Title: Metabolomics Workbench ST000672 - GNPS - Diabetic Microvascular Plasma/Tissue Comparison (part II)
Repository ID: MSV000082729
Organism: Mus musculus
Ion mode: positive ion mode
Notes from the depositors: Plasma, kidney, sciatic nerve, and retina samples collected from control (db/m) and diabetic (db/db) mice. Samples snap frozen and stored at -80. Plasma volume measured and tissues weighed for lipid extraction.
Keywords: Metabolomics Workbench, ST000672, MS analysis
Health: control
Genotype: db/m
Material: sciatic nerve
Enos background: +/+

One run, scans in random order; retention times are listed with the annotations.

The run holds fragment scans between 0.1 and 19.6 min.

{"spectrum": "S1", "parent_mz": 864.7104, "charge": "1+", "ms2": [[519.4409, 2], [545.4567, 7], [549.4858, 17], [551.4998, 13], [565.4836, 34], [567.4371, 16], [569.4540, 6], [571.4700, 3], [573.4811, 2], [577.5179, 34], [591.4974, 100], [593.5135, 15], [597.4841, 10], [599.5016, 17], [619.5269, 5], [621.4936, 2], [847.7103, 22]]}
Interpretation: Composition C55H94NO6+; not identified further. Likely class: Glycerolipids. (p = 0.99). It comes off at 9.44 min.
Peaks:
847.7103 C55H93NO5+•
619.5269 C39H71O5+
599.5016 C39H67O4+
593.5135 C37H69O5+
591.4974 C37H67O5+
577.5179 C37H69O4+
569.4540 C37H61O4+
565.4836 C35H65O5+
549.4858 C35H65O4+
545.4567 C35H61O4+

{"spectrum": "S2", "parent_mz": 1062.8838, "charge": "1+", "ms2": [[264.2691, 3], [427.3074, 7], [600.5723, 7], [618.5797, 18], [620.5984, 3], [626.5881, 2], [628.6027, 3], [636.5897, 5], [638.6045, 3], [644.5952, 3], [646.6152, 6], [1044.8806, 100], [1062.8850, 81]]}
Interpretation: Ion C64H120NO10+, likely [M+H]+ of C64H119NO10; structure open. Likely class: Sphingolipids. (p = 0.96). It comes off at 9.43 min.
Structure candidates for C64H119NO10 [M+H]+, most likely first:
CCCCCCC=CCCCCCCCCCC(=O)OC1C(OCC(NC(=O)C(O)CCCCCCCCCCC=CCCCCCCCC)C(O)C=CCCCCCCCCCCCCC)OC(CO)C(O)C1O (49%)
CCCCCCC=CCCCCCCCCCC(=O)OC1C(OCC(NC(=O)C(O)CCCCCCCCCCCCC=CCCCCCCCC)C(O)C=CCCCCCCCCCCC)OC(CO)C(O)C1O (14%)
not listed (37%)
Peaks:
1062.8850 C64H120NO10+ (precursor)
1044.8806 C64H118NO9+ loss of H2O
646.6152 C42H80NO3+
636.5897 C40H78NO4+
618.5797 C40H76NO3+
600.5723 C40H74NO2+
427.3074 C24H43O6+

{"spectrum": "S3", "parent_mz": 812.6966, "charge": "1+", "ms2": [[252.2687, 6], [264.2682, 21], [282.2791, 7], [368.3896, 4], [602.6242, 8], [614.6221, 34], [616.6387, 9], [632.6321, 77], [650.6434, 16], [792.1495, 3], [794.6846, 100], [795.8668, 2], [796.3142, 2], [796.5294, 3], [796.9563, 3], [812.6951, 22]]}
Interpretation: Composition C48H94NO8+; not identified further. Likely class: Sphingolipids. (p = 1.00). It comes off at 8.34 min.
Peaks:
812.6951 C48H94NO8+ (precursor)
794.6846 C48H92NO7+ loss of H2O
650.6434 C42H84NO3+ loss of C6H10O5
632.6321 C42H82NO2+ loss of C6H12O6
616.6387 C42H82NO+ loss of C6H12O7
614.6221 C42H80NO+ loss of C6H14O7
602.6242 C41H80NO+
368.3896 C24H50NO+
282.2791 C18H36NO+
264.2682 C18H34N+
252.2687 C17H34N+

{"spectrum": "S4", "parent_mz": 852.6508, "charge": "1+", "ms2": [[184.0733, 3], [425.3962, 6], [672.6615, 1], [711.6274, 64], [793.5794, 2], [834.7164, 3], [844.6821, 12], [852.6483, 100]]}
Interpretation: PE 44:4, C49H90NO8P, [M+H]+; phosphatidylethanolamine by its class-specific fragments. It comes off at 8.60 min.
Peaks:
852.6483 C49H91NO8P+ (precursor)
711.6274 C47H83O4+ loss of C2H8NO4P

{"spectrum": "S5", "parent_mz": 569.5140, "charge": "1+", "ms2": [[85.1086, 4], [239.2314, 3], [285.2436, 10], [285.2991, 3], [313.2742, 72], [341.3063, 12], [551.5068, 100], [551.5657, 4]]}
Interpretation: Composition C35H69O5+; not identified further. Likely class: Glycerolipids. (p = 1.00). It comes off at 7.02 min.
Peaks:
551.5068 C35H67O4+ loss of H2O
341.3063 C21H41O3+
313.2742 C19H37O3+
285.2436 C17H33O3+

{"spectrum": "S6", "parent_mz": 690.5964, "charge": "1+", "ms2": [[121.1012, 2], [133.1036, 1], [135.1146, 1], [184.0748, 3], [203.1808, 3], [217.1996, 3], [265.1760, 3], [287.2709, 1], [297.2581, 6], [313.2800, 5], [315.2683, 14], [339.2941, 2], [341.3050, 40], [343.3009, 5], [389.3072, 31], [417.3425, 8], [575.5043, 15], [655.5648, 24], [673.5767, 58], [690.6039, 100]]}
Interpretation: Ion C43H80NO5+, likely [M+NH4]+ of C43H76O5; structure open. Likely class: Glycerolipids. (p = 0.98). It comes off at 8.30 min.
Peaks:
690.6039 C43H80NO5+ (precursor)
673.5767 C43H77O5+ loss of NH3
655.5648 C43H75O4+ loss of H2O + NH3
575.5043 C37H67O4+ loss of C6H13NO
389.3072 C25H41O3+
343.3009 C24H39O+
341.3050 C21H41O3+
315.2683 C22H35O+
297.2581 C22H33+
203.1808 C15H23+
184.0748 C12H10NO+

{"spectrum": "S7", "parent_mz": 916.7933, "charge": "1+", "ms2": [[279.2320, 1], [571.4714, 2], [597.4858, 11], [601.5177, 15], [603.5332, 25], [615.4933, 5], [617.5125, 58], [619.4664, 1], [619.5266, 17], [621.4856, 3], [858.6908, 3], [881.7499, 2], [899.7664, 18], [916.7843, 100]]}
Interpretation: Tentative: TG 54:4;O (C57H102O7, [M+NH4]+). Sum composition; the individual chains are not resolved. Class: triacylglycerol. It comes off at 9.59 min.
Peaks:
899.7664 C57H103O7+ loss of NH3
619.5266 C39H71O5+
617.5125 C39H69O5+
603.5332 C39H71O4+
601.5177 C39H69O4+
279.2320 C18H31O2+

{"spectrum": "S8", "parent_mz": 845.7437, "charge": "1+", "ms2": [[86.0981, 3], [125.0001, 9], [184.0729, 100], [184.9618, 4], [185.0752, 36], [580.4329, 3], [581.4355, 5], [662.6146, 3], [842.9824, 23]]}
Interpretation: Lipid: SM 44:0;O2 (C49H101N2O6P, [M+H]+). Only the total of carbons and double bonds is known. It comes off at 8.51 min.
Peaks:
184.0729 C5H15NO4P+
125.0001 C2H6O4P+

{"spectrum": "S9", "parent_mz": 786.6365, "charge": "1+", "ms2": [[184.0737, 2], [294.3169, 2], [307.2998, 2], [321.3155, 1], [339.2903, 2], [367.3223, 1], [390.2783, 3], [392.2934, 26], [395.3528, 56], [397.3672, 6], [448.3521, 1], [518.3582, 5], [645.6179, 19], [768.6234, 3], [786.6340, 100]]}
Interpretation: Ion C45H89NO7P+, likely [M+H]+ of C45H88NO7P; structure open. Likely class: Glycerophospholipids. (p = 1.00). It comes off at 8.72 min.
Peaks:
786.6340 C45H89NO7P+ (precursor)
768.6234 C45H87NO6P+ loss of H2O
645.6179 C43H81O3+ loss of C2H8NO4P
518.3582 C27H53NO6P+
397.3672 C25H49O3+
395.3528 C25H47O3+

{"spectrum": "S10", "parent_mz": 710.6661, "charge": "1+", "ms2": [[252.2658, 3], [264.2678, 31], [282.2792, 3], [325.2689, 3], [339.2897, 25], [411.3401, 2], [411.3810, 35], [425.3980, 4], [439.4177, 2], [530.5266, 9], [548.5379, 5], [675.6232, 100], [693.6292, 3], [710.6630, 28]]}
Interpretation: Formula only (level 4): ion C44H88NO5+; adduct uncertain. It comes off at 9.48 min.
Peaks:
710.6630 C44H88NO5+ (precursor)
548.5379 C36H70NO2+ loss of C8H18O3
339.2897 C21H39O3+
264.2678 C18H34N+

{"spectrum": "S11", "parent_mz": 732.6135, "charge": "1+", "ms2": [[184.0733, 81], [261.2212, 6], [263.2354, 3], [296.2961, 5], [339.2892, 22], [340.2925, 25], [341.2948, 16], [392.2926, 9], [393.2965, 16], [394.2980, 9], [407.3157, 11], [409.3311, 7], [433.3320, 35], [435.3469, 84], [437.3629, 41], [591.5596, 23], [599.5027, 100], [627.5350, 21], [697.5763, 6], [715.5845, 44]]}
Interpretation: The ion is best explained as C45H82NO6+. It comes off at 8.68 min.
Peaks:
715.5845 C45H79O6+ loss of NH3
697.5763 C45H77O5+ loss of H2O + NH3
627.5350 C41H71O4+ loss of C4H11NO2
599.5027 C39H67O4+ loss of C6H15NO2
437.3629 C27H49O4+
435.3469 C27H47O4+
433.3320 C27H45O4+
409.3311 C25H45O4+
407.3157 C25H43O4+
394.2980 C23H40NO4+
339.2892 C21H39O3+
296.2961 C19H38NO+
261.2212 C18H29O+
184.0733 C9H12O4+•

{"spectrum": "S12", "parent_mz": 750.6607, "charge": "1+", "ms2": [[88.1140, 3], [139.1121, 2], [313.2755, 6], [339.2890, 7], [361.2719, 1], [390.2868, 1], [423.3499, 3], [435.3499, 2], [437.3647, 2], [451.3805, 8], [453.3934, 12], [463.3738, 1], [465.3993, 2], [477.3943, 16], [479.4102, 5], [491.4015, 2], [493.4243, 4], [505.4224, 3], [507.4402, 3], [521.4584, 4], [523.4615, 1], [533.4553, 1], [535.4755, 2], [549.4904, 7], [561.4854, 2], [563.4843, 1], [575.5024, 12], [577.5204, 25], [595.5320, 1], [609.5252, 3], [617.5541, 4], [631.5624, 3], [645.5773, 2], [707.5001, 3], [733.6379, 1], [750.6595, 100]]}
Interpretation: Composition C46H88NO6+; not identified further. Likely class: Glycerolipids. (p = 1.00). It comes off at 9.44 min.
Peaks:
750.6595 C46H88NO6+ (precursor)
733.6379 C46H85O6+ loss of NH3
595.5320 C37H71O5+ loss of C9H17NO
577.5204 C37H69O4+ loss of C9H19NO2
575.5024 C37H67O4+ loss of C9H21NO2
561.4854 C36H65O4+ loss of C10H23NO2
549.4904 C35H65O4+
535.4755 C34H63O4+
533.4553 C34H61O4+
521.4584 C33H61O4+
507.4402 C32H59O4+
493.4243 C31H57O4+
479.4102 C30H55O4+
477.3943 C30H53O4+
453.3934 C28H53O4+
451.3805 C28H51O4+
437.3647 C27H49O4+
435.3499 C27H47O4+
423.3499 C26H47O4+
390.2868 C20H40NO6+
361.2719 C23H37O3+
339.2890 C21H39O3+
313.2755 C19H37O3+
139.1121 C9H15O+

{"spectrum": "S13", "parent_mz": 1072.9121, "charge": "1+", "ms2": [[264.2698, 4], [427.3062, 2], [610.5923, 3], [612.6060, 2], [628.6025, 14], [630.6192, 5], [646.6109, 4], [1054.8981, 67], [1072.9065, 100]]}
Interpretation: [M+H]+ of HexCer 60:5;O3, C66H121NO9. (p = 0.92). It comes off at 9.68 min.
Peaks:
1072.9065 C66H122NO9+ (precursor)
1054.8981 C66H120NO8+ loss of H2O
646.6109 C42H80NO3+
630.6192 C42H80NO2+
628.6025 C42H78NO2+
610.5923 C42H76NO+
264.2698 C18H34N+

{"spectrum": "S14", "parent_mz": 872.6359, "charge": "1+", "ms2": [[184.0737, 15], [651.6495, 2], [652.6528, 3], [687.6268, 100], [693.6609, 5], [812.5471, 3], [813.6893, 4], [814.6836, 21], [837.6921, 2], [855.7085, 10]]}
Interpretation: PS 42:2, C48H90NO10P, [M+H]+; phosphatidylserine by its class-specific fragments. Sum composition; the individual chains are not resolved. It comes off at 7.99 min.
Peaks:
687.6268 C45H83O4+ loss of C3H8NO6P

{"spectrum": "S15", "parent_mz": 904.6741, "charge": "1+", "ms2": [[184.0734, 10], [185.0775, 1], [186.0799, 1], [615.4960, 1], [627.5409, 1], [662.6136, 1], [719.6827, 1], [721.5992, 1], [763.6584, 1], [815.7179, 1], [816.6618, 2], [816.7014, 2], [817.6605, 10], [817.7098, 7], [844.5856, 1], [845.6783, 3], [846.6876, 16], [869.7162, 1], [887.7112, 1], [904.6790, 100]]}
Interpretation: The ion is best explained as C53H95NO8P+. It comes off at 8.37 min.
Peaks:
904.6790 C53H95NO8P+ (precursor)
845.6783 C52H94O6P+ loss of CHNO2
816.7014 C51H95NO4P+ loss of C2O4
816.6618 C50H91NO5P+ loss of C3H4O3
615.4960 C39H67O5+
184.0734 C5H15NO4P+

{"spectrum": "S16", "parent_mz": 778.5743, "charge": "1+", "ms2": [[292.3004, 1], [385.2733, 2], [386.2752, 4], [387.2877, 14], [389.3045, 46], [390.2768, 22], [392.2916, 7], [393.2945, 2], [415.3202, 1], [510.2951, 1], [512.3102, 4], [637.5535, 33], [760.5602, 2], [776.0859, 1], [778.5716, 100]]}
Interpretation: Ion C45H81NO7P+, likely [M+H]+ of C45H80NO7P; structure open. Likely class: Glycerophospholipids. (p = 0.99). It comes off at 7.25 min.
Peaks:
778.5716 C45H81NO7P+ (precursor)
760.5602 C45H79NO6P+ loss of H2O
392.2916 C20H43NO4P+
390.2768 C20H41NO4P+
389.3045 C25H41O3+
387.2877 C25H39O3+
